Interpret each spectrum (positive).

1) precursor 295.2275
93.0679  0.07; 95.0490  0.05 [C6H7O+]; 95.0858  0.09 [C7H11+]; 97.0684  0.06; 99.0840  0.14; 100.0855  0.06; 107.0860  0.06 [C8H11+ (C10H20O3 lost)]; 111.0798  0.07 [C7H11O+ (C11H20O2 lost)]; 113.0943  0.07; 117.0544  0.07 [C5H9O3+ (C13H22 lost)]; 121.0991  0.08; 125.0959  0.11 [C8H13O+ (C10H18O2 lost)]; 135.0785  0.05; 139.0746  0.06 [C8H11O2+ (C10H20O lost)]; 151.0860  0.06; 160.1248  0.06; 165.1293  0.06; 166.1301  0.07; 179.1443  0.05; 181.1245  0.08; 189.1089  0.17; 189.1288  0.08; 196.1434  0.06; 209.1944  0.06; 228.1725  0.06; 237.1047  0.06; 242.2052  0.07; 249.2139  0.08; 259.2052  0.25 [C18H27O+ (2 H2O lost)]; 260.2054  0.09; 276.2031  0.05; 277.2180  1.00 [C18H29O2+ (H2O lost)]; 278.2185  0.20; 279.2134  0.11; 279.2348  0.19; 295.2257  0.67 [precursor]
What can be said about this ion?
The ion is C18H31O3+. RT = 318 s

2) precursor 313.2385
91.0551  0.09 [C7H7+]; 93.0692  0.05 [C7H9+]; 95.0886  0.13; 105.0691  0.06 [C8H9+]; 107.0876  0.13; 109.1013  0.14 [C8H13+]; 111.0853  0.06; 125.0950  0.06 [C8H13O+ (C10H20O3 lost)]; 137.0929  0.06; 149.0596  0.15 [C9H9O2+ (C9H24O2 lost)]; 149.0961  0.11 [C10H13O+ (C8H20O3 lost)]; 149.1332  0.05 [C11H17+ (C7H16O4 lost)]; 151.1143  0.06; 159.1153  0.06 [C12H15+ (C6H18O4 lost)]; 163.1073  0.05; 165.1262  0.15 [C11H17O+ (C7H16O3 lost)]; 167.1414  0.06 [C11H19O+ (C7H14O3 lost)]; 168.1042  0.04; 173.1166  0.09 [C9H17O3+ (C9H16O lost)]; 175.1564  0.06; 177.1351  0.07; 179.1048  0.07; 179.1440  0.05 [C12H19O+ (C6H14O3 lost)]; 195.1403  0.19; 207.1380  0.05; 213.1479  0.13 [C12H21O3+ (C6H12O lost)]; 241.1987  0.08; 249.2175  0.07; 259.2063  0.25 [C18H27O+ (3 H2O lost)]; 260.2155  0.05; 277.2159  0.70 [C18H29O2+ (2 H2O lost)]; 278.2217  0.18; 279.1621  0.04; 284.1175  0.05; 295.2265  1.00 [C18H31O3+ (H2O lost)]; 296.2304  0.21
What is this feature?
The ion is C18H33O4+. RT = 249 s

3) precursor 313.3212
105.0332  0.03; 109.1009  0.03; 123.1226  0.04; 133.1008  0.03; 149.0591  0.37; 155.1082  0.11; 161.1329  0.03; 173.1168  0.05; 174.1224  0.05; 178.0588  0.03; 181.1687  0.04; 195.1369  0.06; 231.2307  0.03; 268.2640  0.83 [C17H34NO+ (C2H7N lost)]; 269.2693  0.16; 277.2117  0.04; 311.1529  0.04; 313.3216  1.00 [precursor]
What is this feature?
Ion C19H41N2O+, likely [M+H]+ of C19H40N2O; structure open. Class: Fatty Acyls. RT = 324 s.
Ranked candidates for C19H40N2O [M+H]+: N-[3-(dimethylamino)propyl]tetradecanamide, CCCCCCCCCCCCCC(=O)NCCCN(C)C (0.50); other (0.50)

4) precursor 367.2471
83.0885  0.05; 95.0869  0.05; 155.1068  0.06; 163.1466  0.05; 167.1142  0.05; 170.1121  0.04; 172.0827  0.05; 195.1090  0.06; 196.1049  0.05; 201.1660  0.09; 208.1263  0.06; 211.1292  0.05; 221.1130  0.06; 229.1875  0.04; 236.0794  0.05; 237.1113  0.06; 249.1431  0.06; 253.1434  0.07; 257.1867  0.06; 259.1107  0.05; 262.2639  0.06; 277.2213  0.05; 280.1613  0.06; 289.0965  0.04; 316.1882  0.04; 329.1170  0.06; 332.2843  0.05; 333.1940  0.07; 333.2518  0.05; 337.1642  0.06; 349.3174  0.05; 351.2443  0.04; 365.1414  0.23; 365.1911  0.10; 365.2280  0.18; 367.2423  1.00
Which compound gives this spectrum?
Not annotated. RT = 290 s

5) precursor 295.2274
91.0539  0.04; 95.0857  0.04 [C7H11+]; 99.0844  0.10; 107.0889  0.06; 109.1030  0.03; 111.0810  0.06 [C7H11O+ (C11H20O2 lost)]; 113.0967  0.07 [C7H13O+ (C11H18O2 lost)]; 137.0968  0.03; 149.1365  0.07; 151.1152  0.09; 161.1319  0.07 [C12H17+ (C6H14O3 lost)]; 163.1139  0.07; 175.1068  0.03; 177.1279  0.04 [C12H17O+ (C6H14O2 lost)]; 177.1651  0.03; 179.1437  0.14 [C12H19O+ (C6H12O2 lost)]; 189.1095  0.13; 221.1526  0.04; 231.2153  0.07; 233.1360  0.05; 241.1958  0.09 [C18H25+ (3 H2O lost)]; 259.2088  0.05; 260.2036  0.03; 277.2158  1.00 [C18H29O2+ (H2O lost)]; 278.2197  0.20; 295.2275  0.84 [precursor]
Annotation?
Ion C18H31O3+, likely [M+H]+ of C18H30O3; structure open. RT = 250 s

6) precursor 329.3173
268.2646  1.00 [C17H34NO+ (C2H7NO lost)]; 269.2678  0.19; 329.3172  0.94 [precursor]
Identity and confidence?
Ion C19H41N2O2+, likely [M+H]+ of C19H40N2O2; structure open. RT = 322 s.
Ranked candidates for C19H40N2O2 [M+H]+: N,N-dimethyl-3-(tetradecanoylamino)propan-1-amine oxide, CCCCCCCCCCCCCC(=O)NCCC[N+](C)(C)[O-] (0.46); other (0.54)

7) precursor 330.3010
95.0845  0.04 [C7H11+]; 149.0582  0.08; 212.2100  0.04; 264.2669  0.21 [C18H34N+ (CH6O3 lost)]; 276.2713  0.08; 292.2663  0.13; 293.2678  0.04; 294.2785  1.00 [C19H36NO+ (2 H2O lost)]; 295.2796  0.09; 312.2914  0.26 [C19H38NO2+ (H2O lost)]; 330.2997  0.44 [precursor]
Annotation?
Ion C19H40NO3+, likely [M+H]+ of C19H39NO3; structure open. RT = 311 s

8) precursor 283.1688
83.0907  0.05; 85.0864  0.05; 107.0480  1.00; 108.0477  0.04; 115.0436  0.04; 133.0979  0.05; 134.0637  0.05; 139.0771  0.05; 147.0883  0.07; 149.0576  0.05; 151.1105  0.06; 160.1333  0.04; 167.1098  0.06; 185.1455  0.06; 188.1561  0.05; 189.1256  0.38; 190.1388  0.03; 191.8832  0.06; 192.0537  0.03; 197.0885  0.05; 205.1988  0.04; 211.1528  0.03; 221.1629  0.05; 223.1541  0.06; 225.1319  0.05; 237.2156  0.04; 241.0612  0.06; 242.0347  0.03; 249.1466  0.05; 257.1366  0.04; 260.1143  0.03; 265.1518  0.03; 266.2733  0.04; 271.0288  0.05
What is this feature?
Not annotated. RT = 261 s

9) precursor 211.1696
91.0555  0.49; 93.0717  0.21; 95.0880  0.11; 99.0437  0.44 [C5H7O2+ (C8H16 lost)]; 107.0854  0.11 [C8H11+ (C5H12O2 lost)]; 109.0619  0.09; 111.1206  0.13; 114.0685  0.13; 119.0792  0.06; 121.1021  0.12 [C9H13+ (C4H10O2 lost)]; 123.0802  0.07 [C8H11O+ (C5H12O lost)]; 125.0961  0.16 [C8H13O+ (C5H10O lost)]; 133.1041  0.07; 134.1020  0.15; 135.1202  0.85; 141.0931  0.32; 147.1198  0.12; 149.0621  0.15; 150.0656  0.14; 153.0921  0.13 [C9H13O2+ (C4H10 lost)]; 153.1279  0.33 [C10H17O+ (C3H6O lost)]; 167.1053  0.14 [C10H15O2+ (C3H8 lost)]; 175.1488  1.00 [C13H19+ (2 H2O lost)]; 176.1577  0.14; 193.1584  0.69 [C13H21O+ (H2O lost)]; 194.1638  0.15; 211.1668  0.15 [precursor]
Annotation?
Ion C13H23O2+, likely [M+H]+ of C13H22O2; structure open. RT = 235 s

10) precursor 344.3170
105.0365  0.10; 106.0371  0.04; 109.0998  0.05 [C8H13+]; 113.0974  0.04; 113.1281  0.05; 135.1228  0.04; 149.0590  0.10; 163.0782  0.09; 177.0021  0.06; 204.1308  0.05; 225.2281  0.03; 238.0045  0.04; 239.0380  0.04; 243.2566  0.04; 272.0925  0.06; 278.2850  0.18 [C19H36N+ (CH6O3 lost)]; 282.2802  0.04; 283.1942  0.04; 288.2705  0.04; 291.2736  0.04; 298.2742  0.04; 308.2957  1.00 [C20H38NO+ (2 H2O lost)]; 308.3358  0.03; 309.2982  0.19; 310.3143  0.03; 326.3064  0.27 [C20H40NO2+ (H2O lost)]; 344.3160  0.10 [precursor]
Best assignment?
Ion C20H42NO3+, likely [M+H]+ of C20H41NO3; structure open. RT = 328 s

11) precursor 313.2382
85.1013  0.06 [C6H13+]; 91.0594  0.07; 95.0499  0.04 [C6H7O+]; 109.0951  0.05; 111.0815  0.04 [C7H11O+]; 113.0584  0.08 [C6H9O2+]; 137.0998  0.06; 139.1100  0.04; 141.0910  0.04 [C8H13O2+ (C10H20O2 lost)]; 143.1024  0.05; 143.1445  0.05; 149.0583  0.06 [C9H9O2+ (C9H24O2 lost)]; 151.1127  0.10 [C10H15O+ (C8H18O3 lost)]; 155.1060  0.17 [C9H15O2+ (C9H18O2 lost)]; 161.1329  0.07 [C12H17+ (C6H16O4 lost)]; 163.1058  0.05; 165.1265  0.04 [C11H17O+ (C7H16O3 lost)]; 173.1185  0.16; 174.1188  0.05; 185.0975  0.05; 195.1394  0.12; 213.1498  0.14 [C12H21O3+ (C6H12O lost)]; 231.1993  0.05; 237.0936  0.04; 241.2011  0.06; 259.2058  0.07 [C18H27O+ (3 H2O lost)]; 266.1265  0.05; 275.2049  0.07; 277.2172  0.50 [C18H29O2+ (2 H2O lost)]; 278.2259  0.11; 293.2068  0.10; 295.1264  0.08; 295.2257  1.00 [C18H31O3+ (H2O lost)]; 296.2316  0.16; 311.1962  0.05; 311.2151  0.04
Which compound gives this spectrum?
Tentative composition C18H33O4+. RT = 251 s

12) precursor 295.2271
77.0408  0.03; 83.0891  0.04; 93.0690  0.05 [C7H9+]; 95.0878  0.03; 97.0994  0.05; 99.0816  0.05 [C6H11O+ (C12H20O2 lost)]; 107.0875  0.15; 109.1027  0.04; 111.0815  0.05 [C7H11O+ (C11H20O2 lost)]; 120.0914  0.03; 125.0944  0.06; 127.1129  0.05 [C8H15O+ (C10H16O2 lost)]; 135.1167  0.07 [C10H15+ (C8H16O3 lost)]; 139.0761  0.03; 147.1194  0.09; 151.1126  0.11 [C10H15O+ (C8H16O2 lost)]; 152.1173  0.04; 161.1349  0.09; 163.1142  0.06; 163.1483  0.07 [C12H19+ (C6H12O3 lost)]; 167.1426  0.06 [C11H19O+ (C7H12O2 lost)]; 173.1360  0.04; 177.1625  0.04; 179.1410  0.08; 190.1141  0.06; 209.1137  0.03; 232.1735  0.03; 235.1983  0.03; 241.1978  0.04; 249.2171  0.05; 259.2056  0.10 [C18H27O+ (2 H2O lost)]; 260.2043  0.04; 275.1971  0.03; 277.2167  1.00 [C18H29O2+ (H2O lost)]; 278.2224  0.20; 295.2262  0.80 [precursor]
Annotation?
The ion is C18H31O3+. RT = 249 s

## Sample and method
Species: Homo sapiens
Instrument: maXis
Preparation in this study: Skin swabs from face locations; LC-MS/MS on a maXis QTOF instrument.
This injection: treatment: no cleanser (washout, water only); material: facial skin swab; time: end of washout, week 4
Study: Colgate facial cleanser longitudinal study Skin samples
Tags: Facial cleanser, skin, temporal
